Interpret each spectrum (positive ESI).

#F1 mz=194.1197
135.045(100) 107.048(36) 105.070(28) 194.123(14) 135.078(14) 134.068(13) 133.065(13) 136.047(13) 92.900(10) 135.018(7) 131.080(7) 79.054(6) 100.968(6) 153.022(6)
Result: Ion formula C11H16NO2+; adduct and structure open. Eluted at 540 s.
Assigned peaks: 79.054 C6H7+ | 105.070 C8H9+ (loss of C3H7NO2) | 107.048 C7H7O+ (loss of C4H9NO) | 133.065 C9H9O+ (loss of C2H7NO) | 135.045 C8H7O2+ (loss of C3H9N)

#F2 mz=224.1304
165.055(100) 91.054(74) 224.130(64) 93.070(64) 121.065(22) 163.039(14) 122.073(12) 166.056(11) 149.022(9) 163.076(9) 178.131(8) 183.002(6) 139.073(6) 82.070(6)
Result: Ion formula C12H18NO3+; adduct and structure open. Eluted at 545 s.
Assigned peaks: 91.054 C7H7+ | 93.070 C7H9+ | 121.065 C8H9O+ | 163.076 C10H11O2+ (loss of C2H7NO) | 165.055 C9H9O3+ (loss of C3H9N) | 224.130 precursor

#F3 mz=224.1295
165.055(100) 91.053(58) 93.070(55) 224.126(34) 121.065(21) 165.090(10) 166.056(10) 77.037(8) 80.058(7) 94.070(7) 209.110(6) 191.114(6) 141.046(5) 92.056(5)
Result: Ion formula C12H18NO3+; adduct and structure open. Eluted at 547 s.
Assigned peaks: 91.053 C7H7+ | 93.070 C7H9+ | 121.065 C8H9O+ | 165.055 C9H9O3+ (loss of C3H9N) | 165.090 C10H13O2+ (loss of C2H5NO) | 224.126 precursor

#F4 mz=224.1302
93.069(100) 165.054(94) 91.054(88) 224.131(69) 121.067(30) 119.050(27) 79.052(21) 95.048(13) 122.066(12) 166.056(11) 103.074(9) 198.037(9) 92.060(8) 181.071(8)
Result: Ion formula C12H18NO3+; adduct and structure open. Eluted at 553 s.
Assigned peaks: 91.054 C7H7+ | 93.069 C7H9+ | 95.048 C6H7O+ | 103.074 C5H11O2+ | 119.050 C8H7O+ | 165.054 C9H9O3+ (loss of C3H9N) | 224.131 precursor

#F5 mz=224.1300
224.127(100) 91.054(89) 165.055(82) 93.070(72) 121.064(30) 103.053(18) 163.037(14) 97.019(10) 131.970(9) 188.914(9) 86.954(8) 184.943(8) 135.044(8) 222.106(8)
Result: Ion formula C12H18NO3+; adduct and structure open. Eluted at 557 s.
Assigned peaks: 91.054 C7H7+ | 93.070 C7H9+ | 103.053 C8H7+ | 121.064 C8H9O+ | 135.044 C8H7O2+ (loss of C4H11NO) | 165.055 C9H9O3+ (loss of C3H9N) | 224.127 precursor

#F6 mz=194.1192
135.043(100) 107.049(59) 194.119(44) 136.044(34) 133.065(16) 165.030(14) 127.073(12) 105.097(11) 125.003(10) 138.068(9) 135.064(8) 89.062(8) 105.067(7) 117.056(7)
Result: Ion formula C11H16NO2+; adduct and structure open. Eluted at 558 s.
Assigned peaks: 107.049 C7H7O+ (loss of C4H9NO) | 133.065 C9H9O+ (loss of C2H7NO) | 135.043 C8H7O2+ (loss of C3H9N) | 194.119 precursor

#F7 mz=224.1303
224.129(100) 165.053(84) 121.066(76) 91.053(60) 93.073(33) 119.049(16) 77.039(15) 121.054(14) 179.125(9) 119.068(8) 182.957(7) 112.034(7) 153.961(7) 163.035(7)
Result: Ion formula C12H18NO3+; adduct and structure open. Eluted at 561 s.
Assigned peaks: 77.039 C6H5+ | 91.053 C7H7+ | 119.049 C8H7O+ | 121.066 C8H9O+ | 165.053 C9H9O3+ (loss of C3H9N)

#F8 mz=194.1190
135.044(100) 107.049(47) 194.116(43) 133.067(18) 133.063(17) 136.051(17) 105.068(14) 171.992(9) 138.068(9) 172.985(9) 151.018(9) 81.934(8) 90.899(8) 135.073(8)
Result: Ion formula C11H16NO2+; adduct and structure open. Eluted at 562 s.
Assigned peaks: 105.068 C8H9+ (loss of C3H7NO2) | 107.049 C7H7O+ (loss of C4H9NO) | 135.044 C8H7O2+ (loss of C3H9N) | 194.116 precursor

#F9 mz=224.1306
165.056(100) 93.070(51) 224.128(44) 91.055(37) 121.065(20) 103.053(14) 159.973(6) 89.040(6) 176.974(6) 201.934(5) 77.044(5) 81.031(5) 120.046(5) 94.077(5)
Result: Ion formula C12H18NO3+; adduct and structure open. Eluted at 564 s.
Assigned peaks: 89.040 C7H5+ | 91.055 C7H7+ | 93.070 C7H9+ | 103.053 C8H7+ | 120.046 C7H6NO+ | 121.065 C8H9O+ | 165.056 C9H9O3+ (loss of C3H9N) | 224.128 precursor

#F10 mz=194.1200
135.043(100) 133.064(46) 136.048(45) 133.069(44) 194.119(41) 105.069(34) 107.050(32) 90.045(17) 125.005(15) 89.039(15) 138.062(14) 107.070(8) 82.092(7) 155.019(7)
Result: Ion formula C11H16NO2+; adduct and structure open. Eluted at 565 s.
Assigned peaks: 89.039 C7H5+ | 105.069 C8H9+ (loss of C3H7NO2) | 107.050 C7H7O+ (loss of C4H9NO) | 133.064 C9H9O+ (loss of C2H7NO) | 135.043 C8H7O2+ (loss of C3H9N) | 194.119 precursor

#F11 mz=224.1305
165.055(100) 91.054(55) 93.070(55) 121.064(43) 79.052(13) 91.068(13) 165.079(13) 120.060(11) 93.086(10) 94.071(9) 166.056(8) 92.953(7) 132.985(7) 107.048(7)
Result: Ion formula C12H18NO3+; adduct and structure open. Eluted at 567 s.
Assigned peaks: 91.054 C7H7+ | 93.070 C7H9+ | 107.048 C7H7O+ | 121.064 C8H9O+ | 165.055 C9H9O3+ (loss of C3H9N)

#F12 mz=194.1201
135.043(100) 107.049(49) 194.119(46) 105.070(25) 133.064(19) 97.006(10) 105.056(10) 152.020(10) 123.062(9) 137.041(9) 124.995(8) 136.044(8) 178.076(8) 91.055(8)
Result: Ion formula C11H16NO2+; adduct and structure open. Eluted at 568 s.
Assigned peaks: 91.055 C7H7+ | 105.070 C8H9+ (loss of C3H7NO2) | 107.049 C7H7O+ (loss of C4H9NO) | 133.064 C9H9O+ (loss of C2H7NO) | 135.043 C8H7O2+ (loss of C3H9N) | 194.119 precursor

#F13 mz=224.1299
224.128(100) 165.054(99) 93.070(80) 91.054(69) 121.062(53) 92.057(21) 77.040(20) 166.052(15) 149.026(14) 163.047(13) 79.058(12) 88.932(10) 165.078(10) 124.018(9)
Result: Ion formula C12H18NO3+; adduct and structure open. Eluted at 569 s.
Assigned peaks: 77.040 C6H5+ | 91.054 C7H7+ | 93.070 C7H9+ | 165.054 C9H9O3+ (loss of C3H9N) | 166.052 C8H8NO3+ (loss of C4H10) | 224.128 precursor

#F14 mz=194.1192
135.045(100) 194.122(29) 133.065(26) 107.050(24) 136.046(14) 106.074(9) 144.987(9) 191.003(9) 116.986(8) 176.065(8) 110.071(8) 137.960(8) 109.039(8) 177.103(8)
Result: Ion formula C11H16NO2+; adduct and structure open. Eluted at 570 s.
Assigned peaks: 107.050 C7H7O+ (loss of C4H9NO) | 133.065 C9H9O+ (loss of C2H7NO) | 135.045 C8H7O2+ (loss of C3H9N)

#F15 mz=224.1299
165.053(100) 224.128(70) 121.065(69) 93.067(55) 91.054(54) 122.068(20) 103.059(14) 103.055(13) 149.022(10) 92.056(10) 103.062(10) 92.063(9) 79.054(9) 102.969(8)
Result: Ion formula C12H18NO3+; adduct and structure open. Eluted at 573 s.
Assigned peaks: 79.054 C6H7+ | 91.054 C7H7+ | 103.055 C8H7+ | 121.065 C8H9O+ | 165.053 C9H9O3+ (loss of C3H9N) | 224.128 precursor

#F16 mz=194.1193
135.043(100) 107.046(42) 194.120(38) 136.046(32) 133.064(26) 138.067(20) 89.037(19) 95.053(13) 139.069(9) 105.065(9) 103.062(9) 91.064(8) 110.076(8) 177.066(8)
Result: Ion formula C11H16NO2+; adduct and structure open. Eluted at 574 s.
Assigned peaks: 89.037 C7H5+ | 133.064 C9H9O+ (loss of C2H7NO) | 135.043 C8H7O2+ (loss of C3H9N)

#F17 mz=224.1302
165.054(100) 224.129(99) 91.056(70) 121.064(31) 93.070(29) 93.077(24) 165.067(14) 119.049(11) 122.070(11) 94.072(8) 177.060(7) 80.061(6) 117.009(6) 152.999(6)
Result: Ion formula C12H18NO3+; adduct and structure open. Eluted at 576 s.
Assigned peaks: 91.056 C7H7+ | 93.070 C7H9+ | 119.049 C8H7O+ | 121.064 C8H9O+ | 165.054 C9H9O3+ (loss of C3H9N) | 224.129 precursor

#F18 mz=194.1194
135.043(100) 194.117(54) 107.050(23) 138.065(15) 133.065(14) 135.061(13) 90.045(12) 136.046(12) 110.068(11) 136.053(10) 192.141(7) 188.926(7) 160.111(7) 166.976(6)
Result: Ion formula C11H16NO2+; adduct and structure open. Eluted at 577 s.
Assigned peaks: 107.050 C7H7O+ (loss of C4H9NO) | 133.065 C9H9O+ (loss of C2H7NO) | 135.043 C8H7O2+ (loss of C3H9N) | 194.117 precursor

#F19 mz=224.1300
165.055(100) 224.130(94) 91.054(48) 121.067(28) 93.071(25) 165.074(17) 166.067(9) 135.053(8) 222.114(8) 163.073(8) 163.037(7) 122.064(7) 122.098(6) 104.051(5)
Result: Ion formula C12H18NO3+; adduct and structure open. Eluted at 578 s.
Assigned peaks: 91.054 C7H7+ | 93.071 C7H9+ | 104.051 C7H6N+ | 122.098 C8H12N+ | 165.055 C9H9O3+ (loss of C3H9N) | 224.130 precursor

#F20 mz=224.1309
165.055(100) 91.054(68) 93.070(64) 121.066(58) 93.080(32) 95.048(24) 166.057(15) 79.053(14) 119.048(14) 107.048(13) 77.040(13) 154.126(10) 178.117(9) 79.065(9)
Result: Ion formula C12H18NO3+; adduct and structure open. Eluted at 581 s.
Assigned peaks: 77.040 C6H5+ | 79.053 C6H7+ | 91.054 C7H7+ | 93.070 C7H9+ | 95.048 C6H7O+ | 107.048 C7H7O+ | 119.048 C8H7O+ | 121.066 C8H9O+ | 165.055 C9H9O3+ (loss of C3H9N)

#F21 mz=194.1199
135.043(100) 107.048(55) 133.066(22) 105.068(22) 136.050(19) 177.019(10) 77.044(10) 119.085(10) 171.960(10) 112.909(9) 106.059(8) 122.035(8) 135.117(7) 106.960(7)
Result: Ion formula C11H16NO2+; adduct and structure open. Eluted at 582 s.
Assigned peaks: 107.048 C7H7O+ (loss of C4H9NO) | 119.085 C9H11+ (loss of C2H5NO2) | 133.066 C9H9O+ (loss of C2H7NO) | 135.043 C8H7O2+ (loss of C3H9N) | 135.117 C10H15+ (loss of CHNO2)

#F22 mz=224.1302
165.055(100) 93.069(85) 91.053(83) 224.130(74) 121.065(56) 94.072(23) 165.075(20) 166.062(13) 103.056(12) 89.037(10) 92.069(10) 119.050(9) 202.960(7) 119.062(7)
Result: Ion formula C12H18NO3+; adduct and structure open. Eluted at 586 s.
Assigned peaks: 91.053 C7H7+ | 92.069 C3H10NO2+ | 93.069 C7H9+ | 103.056 C8H7+ | 119.050 C8H7O+ | 121.065 C8H9O+ | 165.055 C9H9O3+ (loss of C3H9N) | 224.130 precursor

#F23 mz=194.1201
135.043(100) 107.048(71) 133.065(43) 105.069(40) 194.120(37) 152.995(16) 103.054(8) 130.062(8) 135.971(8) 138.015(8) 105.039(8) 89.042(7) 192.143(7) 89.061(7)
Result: Ion formula C11H16NO2+; adduct and structure open. Eluted at 587 s.
Assigned peaks: 103.054 C8H7+ (loss of C3H9NO2) | 105.069 C8H9+ (loss of C3H7NO2) | 107.048 C7H7O+ (loss of C4H9NO) | 133.065 C9H9O+ (loss of C2H7NO) | 135.043 C8H7O2+ (loss of C3H9N)

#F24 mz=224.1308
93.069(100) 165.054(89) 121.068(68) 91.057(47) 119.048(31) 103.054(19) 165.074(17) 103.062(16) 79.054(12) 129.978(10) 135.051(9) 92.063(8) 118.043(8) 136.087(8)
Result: Ion formula C12H18NO3+; adduct and structure open. Eluted at 590 s.
Assigned peaks: 79.054 C6H7+ | 93.069 C7H9+ | 103.054 C8H7+ | 119.048 C8H7O+ | 165.054 C9H9O3+ (loss of C3H9N)

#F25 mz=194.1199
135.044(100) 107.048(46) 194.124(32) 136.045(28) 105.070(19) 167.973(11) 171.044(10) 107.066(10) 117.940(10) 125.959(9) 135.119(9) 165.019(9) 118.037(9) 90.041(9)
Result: Ion formula C11H16NO2+; adduct and structure open. Eluted at 591 s.
Assigned peaks: 105.070 C8H9+ (loss of C3H7NO2) | 107.048 C7H7O+ (loss of C4H9NO) | 135.044 C8H7O2+ (loss of C3H9N)

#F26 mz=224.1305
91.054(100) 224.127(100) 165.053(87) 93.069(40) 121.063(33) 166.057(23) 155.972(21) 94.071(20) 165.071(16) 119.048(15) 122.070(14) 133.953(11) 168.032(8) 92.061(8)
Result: Ion formula C12H18NO3+; adduct and structure open. Eluted at 594 s.
Assigned peaks: 91.054 C7H7+ | 93.069 C7H9+ | 119.048 C8H7O+ | 165.053 C9H9O3+ (loss of C3H9N) | 224.127 precursor

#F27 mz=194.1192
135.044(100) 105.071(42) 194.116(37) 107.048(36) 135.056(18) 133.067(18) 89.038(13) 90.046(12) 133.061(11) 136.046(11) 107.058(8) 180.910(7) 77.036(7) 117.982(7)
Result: Ion formula C11H16NO2+; adduct and structure open. Eluted at 595 s.
Assigned peaks: 89.038 C7H5+ | 105.071 C8H9+ (loss of C3H7NO2) | 107.048 C7H7O+ (loss of C4H9NO) | 135.044 C8H7O2+ (loss of C3H9N) | 194.116 precursor

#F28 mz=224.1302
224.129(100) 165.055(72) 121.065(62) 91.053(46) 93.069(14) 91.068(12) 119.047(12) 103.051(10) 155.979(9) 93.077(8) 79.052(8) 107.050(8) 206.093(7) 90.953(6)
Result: Ion formula C12H18NO3+; adduct and structure open. Eluted at 596 s.
Assigned peaks: 91.053 C7H7+ | 93.069 C7H9+ | 107.050 C7H7O+ | 119.047 C8H7O+ | 121.065 C8H9O+ | 165.055 C9H9O3+ (loss of C3H9N) | 224.129 precursor

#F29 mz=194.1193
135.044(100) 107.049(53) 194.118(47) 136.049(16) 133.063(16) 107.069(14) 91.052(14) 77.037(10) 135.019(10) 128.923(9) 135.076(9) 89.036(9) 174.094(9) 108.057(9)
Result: Ion formula C11H16NO2+; adduct and structure open. Eluted at 597 s.
Assigned peaks: 77.037 C6H5+ | 107.049 C7H7O+ (loss of C4H9NO) | 135.044 C8H7O2+ (loss of C3H9N) | 194.118 precursor

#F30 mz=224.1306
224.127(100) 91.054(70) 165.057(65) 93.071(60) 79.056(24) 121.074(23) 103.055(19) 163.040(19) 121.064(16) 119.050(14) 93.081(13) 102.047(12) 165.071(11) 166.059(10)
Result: Ion formula C12H18NO3+; adduct and structure open. Eluted at 599 s.
Assigned peaks: 79.056 C6H7+ | 91.054 C7H7+ | 93.071 C7H9+ | 103.055 C8H7+ | 119.050 C8H7O+ | 121.064 C8H9O+ | 224.127 precursor
